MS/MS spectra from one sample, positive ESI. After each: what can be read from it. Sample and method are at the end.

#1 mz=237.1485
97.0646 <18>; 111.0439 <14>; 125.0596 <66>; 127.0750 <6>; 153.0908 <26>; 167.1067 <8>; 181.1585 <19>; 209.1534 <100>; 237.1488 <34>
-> The ion is C14H21O3+. Retention 3.7 min.
Annotated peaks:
237.1488 = precursor
209.1534 = C13H21O2+ (CO lost)
181.1585 = C12H21O+ (C2O2 lost)
167.1067 = C10H15O2+ (C4H6O lost)
153.0908 = C9H13O2+ (C5H8O lost)
127.0750 = C7H11O2+
125.0596 = C7H9O2+
111.0439 = C6H7O2+
97.0646 = C6H9O+

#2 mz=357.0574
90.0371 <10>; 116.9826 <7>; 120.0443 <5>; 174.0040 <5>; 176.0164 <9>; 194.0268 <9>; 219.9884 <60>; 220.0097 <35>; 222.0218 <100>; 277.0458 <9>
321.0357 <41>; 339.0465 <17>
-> C14H17N2O5S2+; most likely C14H16N2O5S2 as [M+H]+. No structure assigned. Class: Carboxylic acids and derivatives. Retention 3.7 min.
Annotated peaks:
339.0465 = C14H15N2O4S2+ (H2O lost)
321.0357 = C14H13N2O3S2+ (2 H2O lost)
277.0458 = C13H13N2OS2+ (CH4O4 lost)
222.0218 = C10H8NO3S+
220.0097 = C7H10NO3S2+
219.9884 = C10H6NOS2+
194.0268 = C9H8NO2S+
176.0164 = C9H6NOS+
174.0040 = C6H8NOS2+
120.0443 = C7H6NO+
90.0371 = C3H8NS+

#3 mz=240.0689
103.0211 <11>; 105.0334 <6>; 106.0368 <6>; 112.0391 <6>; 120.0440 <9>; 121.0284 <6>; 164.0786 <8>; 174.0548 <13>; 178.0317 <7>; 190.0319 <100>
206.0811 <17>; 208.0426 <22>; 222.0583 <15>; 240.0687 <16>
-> C11H14NO3S+; most likely C11H13NO3S as [M+H]+. No structure assigned. Retention 3.7 min.
Annotated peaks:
240.0687 = precursor
222.0583 = C11H12NO2S+ (H2O lost)
208.0426 = C10H10NO2S+ (CH4O lost)
206.0811 = C11H12NO3+ (H2S lost)
190.0319 = C10H8NOS+ (CH6O2 lost)
178.0317 = C9H8NOS+ (C2H6O2 lost)
174.0548 = C10H8NO2+ (CH6OS lost)
121.0284 = C7H5O2+
120.0440 = C7H6NO+
112.0391 = C5H6NO2+
105.0334 = C7H5O+
103.0211 = C4H7OS+

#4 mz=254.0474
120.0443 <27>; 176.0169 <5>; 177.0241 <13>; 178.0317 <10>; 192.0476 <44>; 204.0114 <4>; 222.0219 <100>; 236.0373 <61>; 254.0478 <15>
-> C11H12NO4S+; most likely C11H11NO4S as [M+H]+. No structure assigned. Retention 3.7 min.
Annotated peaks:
254.0478 = precursor
236.0373 = C11H10NO3S+ (H2O lost)
222.0219 = C10H8NO3S+ (CH4O lost)
204.0114 = C10H6NO2S+ (CH6O2 lost)
192.0476 = C10H10NOS+ (CH2O3 lost)
178.0317 = C9H8NOS+ (C2H4O3 lost)
177.0241 = C9H7NOS+•
176.0169 = C9H6NOS+ (C2H6O3 lost)
120.0443 = C7H6NO+

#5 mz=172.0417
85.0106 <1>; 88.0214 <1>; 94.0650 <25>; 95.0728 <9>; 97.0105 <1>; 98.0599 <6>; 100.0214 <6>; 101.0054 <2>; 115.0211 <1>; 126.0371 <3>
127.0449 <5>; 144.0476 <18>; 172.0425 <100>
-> The ion is C7H10NO2S+. Retention 3.8 min.
Annotated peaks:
172.0425 = precursor
144.0476 = C6H10NOS+ (CO lost)
126.0371 = C6H8NS+ (CH2O2 lost)
115.0211 = C5H7OS+ (C2H3NO lost)
101.0054 = C4H5OS+ (C3H5NO lost)
100.0214 = C4H6NS+ (C3H4O2 lost)
98.0599 = C5H8NO+ (C2H2OS lost)
97.0105 = C5H5S+ (C2H5NO2 lost)
94.0650 = C6H8N+ (CH2O2S lost)
88.0214 = C3H6NS+ (C4H4O2 lost)
85.0106 = C4H5S+ (C3H5NO2 lost)

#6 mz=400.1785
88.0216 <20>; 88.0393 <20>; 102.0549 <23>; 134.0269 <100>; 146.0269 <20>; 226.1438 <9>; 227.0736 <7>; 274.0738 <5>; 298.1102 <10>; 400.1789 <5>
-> C19H30NO6S+; most likely C19H29NO6S as [M+H]+. No structure assigned. Class: Carboxylic acids and derivatives. Retention 3.8 min.
Annotated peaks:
400.1789 = precursor
298.1102 = C14H20NO4S+
274.0738 = C11H16NO5S+
227.0736 = C11H15O3S+
226.1438 = C12H20NO3+
146.0269 = C5H8NO2S+
134.0269 = C4H8NO2S+
102.0549 = C4H8NO2+
88.0393 = C3H6NO2+
88.0216 = C3H6NS+

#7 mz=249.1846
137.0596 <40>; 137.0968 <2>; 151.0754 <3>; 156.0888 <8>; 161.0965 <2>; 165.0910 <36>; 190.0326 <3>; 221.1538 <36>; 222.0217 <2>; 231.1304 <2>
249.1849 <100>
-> The ion is C16H25O2+. Retention 3.8 min.
Annotated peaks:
249.1849 = precursor
221.1538 = C14H21O2+ (C2H4 lost)
165.0910 = C10H13O2+ (C6H12 lost)
161.0965 = C11H13O+ (C5H12O lost)
151.0754 = C9H11O2+ (C7H14 lost)
137.0968 = C9H13O+
137.0596 = C8H9O2+
Candidates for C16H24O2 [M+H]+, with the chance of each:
2-hexyl-6-methoxy-4-prop-2-enylphenol, C=CCc1cc(CCCCCC)c(O)c(OC)c1, p=0.23
3-hexyl-2-methoxy-4-prop-2-enylphenol, C=CCc1ccc(O)c(OC)c1CCCCCC, p=0.04
other, p=0.73

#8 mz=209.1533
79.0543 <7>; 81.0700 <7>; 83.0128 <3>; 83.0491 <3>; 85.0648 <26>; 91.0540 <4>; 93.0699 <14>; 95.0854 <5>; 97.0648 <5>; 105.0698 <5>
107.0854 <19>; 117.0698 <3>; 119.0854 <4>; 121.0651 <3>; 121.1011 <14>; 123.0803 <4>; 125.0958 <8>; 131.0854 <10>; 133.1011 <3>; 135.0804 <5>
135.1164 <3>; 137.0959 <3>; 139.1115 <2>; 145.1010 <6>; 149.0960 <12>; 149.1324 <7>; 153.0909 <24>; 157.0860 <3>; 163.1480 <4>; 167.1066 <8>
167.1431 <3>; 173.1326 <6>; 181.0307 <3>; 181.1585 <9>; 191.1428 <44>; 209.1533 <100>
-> The ion is C13H21O2+. Retention 3.9 min.
Annotated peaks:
209.1533 = precursor
191.1428 = C13H19O+ (H2O lost)
181.1585 = C12H21O+ (CO lost)
173.1326 = C13H17+ (2 H2O lost)
167.1431 = C11H19O+ (C2H2O lost)
167.1066 = C10H15O2+ (C3H6 lost)
163.1480 = C12H19+ (CH2O2 lost)
153.0909 = C9H13O2+ (C4H8 lost)
149.1324 = C11H17+ (C2H4O2 lost)
149.0960 = C10H13O+ (C3H8O lost)
145.1010 = C11H13+ (C2H8O2 lost)
139.1115 = C9H15O+ (C4H6O lost)
137.0959 = C9H13O+ (C4H8O lost)
135.1164 = C10H15+ (C3H6O2 lost)
135.0804 = C9H11O+ (C4H10O lost)
133.1011 = C10H13+ (C3H8O2 lost)
131.0854 = C10H11+ (C3H10O2 lost)
125.0958 = C8H13O+ (C5H8O lost)
123.0803 = C8H11O+ (C5H10O lost)
121.1011 = C9H13+ (C4H8O2 lost)
121.0651 = C8H9O+ (C5H12O lost)
119.0854 = C9H11+ (C4H10O2 lost)
107.0854 = C8H11+
105.0698 = C8H9+
97.0648 = C6H9O+
95.0854 = C7H11+
93.0699 = C7H9+
91.0540 = C7H7+
85.0648 = C5H9O+
83.0491 = C5H7O+
83.0128 = C4H3O2+
81.0700 = C6H9+
79.0543 = C6H7+

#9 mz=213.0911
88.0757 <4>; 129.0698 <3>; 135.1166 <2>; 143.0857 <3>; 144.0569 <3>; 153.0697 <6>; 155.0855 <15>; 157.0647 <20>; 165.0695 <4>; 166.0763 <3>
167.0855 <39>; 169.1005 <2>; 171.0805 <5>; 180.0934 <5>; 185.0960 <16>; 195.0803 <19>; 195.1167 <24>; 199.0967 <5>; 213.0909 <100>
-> The ion is C14H13O2+. Retention 3.9 min.
Annotated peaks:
213.0909 = precursor
195.0803 = C14H11O+ (H2O lost)
185.0960 = C13H13O+ (CO lost)
171.0805 = C12H11O+ (C2H2O lost)
169.1005 = C13H13+ (CO2 lost)
167.0855 = C13H11+ (CH2O2 lost)
165.0695 = C13H9+ (CH4O2 lost)
157.0647 = C11H9O+ (C3H4O lost)
155.0855 = C12H11+ (C2H2O2 lost)
153.0697 = C12H9+ (C2H4O2 lost)
143.0857 = C11H11+ (C3H2O2 lost)
129.0698 = C10H9+ (C4H4O2 lost)

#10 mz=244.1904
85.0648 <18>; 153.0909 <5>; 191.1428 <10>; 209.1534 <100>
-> C13H26NO3+; most likely C13H22O3 as [M+NH4]+. No structure assigned. Retention 3.9 min.
Annotated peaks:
209.1534 = C13H21O2+ (H2O + NH3 lost)
191.1428 = C13H19O+ (2 H2O + NH3 lost)
85.0648 = C5H9O+

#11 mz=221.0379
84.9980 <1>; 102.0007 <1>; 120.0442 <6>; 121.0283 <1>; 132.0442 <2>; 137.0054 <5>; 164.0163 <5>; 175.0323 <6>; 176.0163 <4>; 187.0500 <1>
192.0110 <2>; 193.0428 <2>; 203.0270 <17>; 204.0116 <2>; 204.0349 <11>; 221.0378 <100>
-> C10H9N2O2S+; most likely C10H8N2O2S as [M+H]+. No structure assigned. Retention 3.9 min.
Annotated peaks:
221.0378 = precursor
204.0349 = C10H8N2OS+•
204.0116 = C10H6NO2S+ (NH3 lost)
203.0270 = C10H7N2OS+ (H2O lost)
193.0428 = C9H9N2OS+ (CO lost)
192.0110 = C9H6NO2S+ (CH3N lost)
187.0500 = C10H7N2O2+ (H2S lost)
176.0163 = C9H6NOS+ (CH3NO lost)
175.0323 = C9H7N2S+ (CH2O2 lost)
164.0163 = C8H6NOS+ (C2H3NO lost)
137.0054 = C7H5OS+ (C3H4N2O lost)
132.0442 = C8H6NO+ (C2H3NOS lost)
121.0283 = C7H5O2+
120.0442 = C7H6NO+
102.0007 = C3H4NOS+
Candidates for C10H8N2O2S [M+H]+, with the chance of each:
ON=Cc1csc(-c2ccccc2O)n1 (in silico), p=0.14
other, p=0.86

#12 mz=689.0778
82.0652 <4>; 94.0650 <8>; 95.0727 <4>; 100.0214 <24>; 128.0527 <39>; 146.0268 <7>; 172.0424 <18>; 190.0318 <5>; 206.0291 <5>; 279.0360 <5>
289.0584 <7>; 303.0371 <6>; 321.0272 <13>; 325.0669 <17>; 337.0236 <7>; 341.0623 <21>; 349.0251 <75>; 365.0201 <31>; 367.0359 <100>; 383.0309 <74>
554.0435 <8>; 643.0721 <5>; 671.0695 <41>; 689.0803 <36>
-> Best formula C22H25FN2O20S as [M+H]+; not identified further. Retention 3.9 min.
Annotated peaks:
689.0803 = precursor
671.0695 = C22H24FN2O19S+ (H2O lost)
643.0721 = C21H24FN2O18S+ (CH2O2 lost)
383.0309 = C8H15O17+
289.0584 = C8H17O9S+
190.0318 = C10H8NOS+
172.0424 = C7H10NO2S+
146.0268 = C5H8NO2S+
128.0527 = C6H10NS+
100.0214 = C4H6NS+
94.0650 = C6H8N+
82.0652 = C5H8N+

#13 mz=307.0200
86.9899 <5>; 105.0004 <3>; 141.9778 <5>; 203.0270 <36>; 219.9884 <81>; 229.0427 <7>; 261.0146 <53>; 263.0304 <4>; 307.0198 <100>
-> The ion is C13H11N2O3S2+. Class: Carboxylic acids and derivatives. Retention 3.9 min.
Annotated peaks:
307.0198 = precursor
263.0304 = C12H11N2OS2+ (CO2 lost)
261.0146 = C12H9N2OS2+ (CH2O2 lost)
229.0427 = C12H9N2OS+ (CH2O2S lost)
219.9884 = C10H6NOS2+ (C3H5NO2 lost)
203.0270 = C10H7N2OS+
141.9778 = C5H4NS2+
105.0004 = C3H5O2S+
86.9899 = C3H3OS+

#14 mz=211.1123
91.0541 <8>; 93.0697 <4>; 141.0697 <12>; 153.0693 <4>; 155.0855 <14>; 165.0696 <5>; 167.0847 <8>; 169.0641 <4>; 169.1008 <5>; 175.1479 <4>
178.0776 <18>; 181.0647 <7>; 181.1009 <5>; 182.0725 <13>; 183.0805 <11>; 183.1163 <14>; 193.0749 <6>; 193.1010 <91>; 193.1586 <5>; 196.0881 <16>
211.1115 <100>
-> The ion is C15H15O+. Retention 3.9 min.
Annotated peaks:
211.1115 = precursor
196.0881 = C14H12O+•
193.1010 = C15H13+ (H2O lost)
183.1163 = C14H15+ (CO lost)
183.0805 = C13H11O+ (C2H4 lost)
182.0725 = C13H10O+•
181.1009 = C14H13+ (CH2O lost)
181.0647 = C13H9O+ (C2H6 lost)
178.0776 = C14H10+•
169.1008 = C13H13+ (C2H2O lost)
169.0641 = C12H9O+ (C3H6 lost)
167.0847 = C13H11+ (C2H4O lost)
165.0696 = C13H9+ (C2H6O lost)
155.0855 = C12H11+ (C3H4O lost)
153.0693 = C12H9+ (C3H6O lost)
141.0697 = C11H9+ (C4H6O lost)
93.0697 = C7H9+
91.0541 = C7H7+

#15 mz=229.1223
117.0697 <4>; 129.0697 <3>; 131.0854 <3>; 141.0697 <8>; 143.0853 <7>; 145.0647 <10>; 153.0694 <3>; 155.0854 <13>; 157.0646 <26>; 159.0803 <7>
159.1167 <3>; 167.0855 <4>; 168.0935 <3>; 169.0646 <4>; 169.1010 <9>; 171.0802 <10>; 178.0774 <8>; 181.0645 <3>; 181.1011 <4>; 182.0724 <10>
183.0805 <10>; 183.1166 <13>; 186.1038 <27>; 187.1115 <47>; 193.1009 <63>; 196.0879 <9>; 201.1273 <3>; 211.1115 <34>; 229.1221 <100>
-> The ion is C15H17O2+. Retention 3.9 min.
Annotated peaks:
229.1221 = precursor
211.1115 = C15H15O+ (H2O lost)
201.1273 = C14H17O+ (CO lost)
196.0879 = C14H12O+•
193.1009 = C15H13+ (2 H2O lost)
187.1115 = C13H15O+ (C2H2O lost)
186.1038 = C13H14O+•
183.1166 = C14H15+ (CH2O2 lost)
183.0805 = C13H11O+ (C2H6O lost)
182.0724 = C13H10O+•
181.1011 = C14H13+ (CH4O2 lost)
181.0645 = C13H9O+ (C2H8O lost)
178.0774 = C14H10+•
171.0802 = C12H11O+ (C3H6O lost)
169.1010 = C13H13+ (C2H4O2 lost)
169.0646 = C12H9O+ (C3H8O lost)
167.0855 = C13H11+ (C2H6O2 lost)
159.1167 = C12H15+ (C3H2O2 lost)
159.0803 = C11H11O+ (C4H6O lost)
157.0646 = C11H9O+ (C4H8O lost)
155.0854 = C12H11+ (C3H6O2 lost)
153.0694 = C12H9+ (C3H8O2 lost)
145.0647 = C10H9O+ (C5H8O lost)
143.0853 = C11H11+ (C4H6O2 lost)
141.0697 = C11H9+ (C4H8O2 lost)
131.0854 = C10H11+ (C5H6O2 lost)
129.0697 = C10H9+
117.0697 = C9H9+

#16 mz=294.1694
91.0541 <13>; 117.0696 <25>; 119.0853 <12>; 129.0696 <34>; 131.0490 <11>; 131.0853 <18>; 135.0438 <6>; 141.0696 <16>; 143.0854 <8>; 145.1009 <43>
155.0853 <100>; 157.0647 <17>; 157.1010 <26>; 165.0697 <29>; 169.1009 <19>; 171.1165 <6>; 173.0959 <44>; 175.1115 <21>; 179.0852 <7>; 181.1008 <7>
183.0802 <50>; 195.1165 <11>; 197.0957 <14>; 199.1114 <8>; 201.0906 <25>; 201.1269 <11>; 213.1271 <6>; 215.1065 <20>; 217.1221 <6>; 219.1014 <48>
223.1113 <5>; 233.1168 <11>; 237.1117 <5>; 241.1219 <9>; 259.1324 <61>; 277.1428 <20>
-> The ion is C16H24NO4+. Retention 4.0 min.
Annotated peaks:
277.1428 = C16H21O4+ (NH3 lost)
259.1324 = C16H19O3+ (H2O + NH3 lost)
241.1219 = C16H17O2+ (2 H2O + NH3 lost)
237.1117 = C13H17O4+ (C3H7N lost)
233.1168 = C14H17O3+ (C2H7NO lost)
223.1113 = C16H15O+ (H9NO3 lost)
219.1014 = C13H15O3+ (C3H9NO lost)
217.1221 = C14H17O2+ (C2H7NO2 lost)
215.1065 = C14H15O2+ (C2H9NO2 lost)
213.1271 = C15H17O+ (CH7NO3 lost)
201.1269 = C14H17O+ (C2H7NO3 lost)
201.0906 = C13H13O2+ (C3H11NO2 lost)
199.1114 = C14H15O+ (C2H9NO3 lost)
197.0957 = C14H13O+ (C2H11NO3 lost)
195.1165 = C15H15+ (CH9NO4 lost)
183.0802 = C13H11O+
181.1008 = C14H13+
179.0852 = C14H11+
175.1115 = C12H15O+
173.0959 = C12H13O+
171.1165 = C13H15+
169.1009 = C13H13+
165.0697 = C13H9+
157.1010 = C12H13+
157.0647 = C11H9O+
155.0853 = C12H11+
145.1009 = C11H13+
143.0854 = C11H11+
141.0696 = C11H9+
135.0438 = C8H7O2+
131.0853 = C10H11+
131.0490 = C9H7O+
129.0696 = C10H9+
119.0853 = C9H11+
117.0696 = C9H9+
91.0541 = C7H7+

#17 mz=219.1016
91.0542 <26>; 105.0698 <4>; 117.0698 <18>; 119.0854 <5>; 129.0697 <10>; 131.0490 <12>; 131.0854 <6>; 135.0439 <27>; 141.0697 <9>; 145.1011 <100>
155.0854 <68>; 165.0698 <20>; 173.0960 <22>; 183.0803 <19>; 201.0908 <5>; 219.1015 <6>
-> The ion is C13H15O3+. Co-elutes with scan 16, which gives this ion as a fragment: possibly formed in the source. Retention 4.0 min.
Annotated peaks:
219.1015 = precursor
201.0908 = C13H13O2+ (H2O lost)
183.0803 = C13H11O+ (2 H2O lost)
173.0960 = C12H13O+ (CH2O2 lost)
165.0698 = C13H9+ (3 H2O lost)
155.0854 = C12H11+ (CH2O2 + H2O lost)
145.1011 = C11H13+ (C2H2O3 lost)
141.0697 = C11H9+ (C2H6O3 lost)
135.0439 = C8H7O2+ (C5H8O lost)
131.0854 = C10H11+ (C3H4O3 lost)
131.0490 = C9H7O+ (C4H8O2 lost)
129.0697 = C10H9+ (C3H6O3 lost)
119.0854 = C9H11+
117.0698 = C9H9+
105.0698 = C8H9+
91.0542 = C7H7+

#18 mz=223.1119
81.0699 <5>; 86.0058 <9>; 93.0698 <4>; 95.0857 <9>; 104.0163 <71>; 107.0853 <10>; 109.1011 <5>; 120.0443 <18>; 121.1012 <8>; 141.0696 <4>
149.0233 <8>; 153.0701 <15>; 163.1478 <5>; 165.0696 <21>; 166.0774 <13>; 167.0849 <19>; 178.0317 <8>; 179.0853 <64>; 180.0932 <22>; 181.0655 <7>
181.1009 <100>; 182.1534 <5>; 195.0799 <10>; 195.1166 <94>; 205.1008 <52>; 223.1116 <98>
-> The ion is C16H15O+. Retention 4.0 min.
Annotated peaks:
223.1116 = precursor
205.1008 = C16H13+ (H2O lost)
195.1166 = C15H15+ (CO lost)
195.0799 = C14H11O+ (C2H4 lost)
181.1009 = C14H13+ (C2H2O lost)
181.0655 = C13H9O+ (C3H6 lost)
180.0932 = C14H12+•
179.0853 = C14H11+ (C2H4O lost)
167.0849 = C13H11+ (C3H4O lost)
166.0774 = C13H10+•
165.0696 = C13H9+ (C3H6O lost)
153.0701 = C12H9+ (C4H6O lost)
141.0696 = C11H9+ (C5H6O lost)
107.0853 = C8H11+
93.0698 = C7H9+
81.0699 = C6H9+

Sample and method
Species: Pseudomonas
MS platform: Q Exactive
Preparation in this study: Crude Pseudomonas extract fractionated by SPE (20-100%) and numbered chromatographic fractions; LC-MS/MS on a Q Exactive.
Fraction: 5
Project: Fractions Pseudomonas
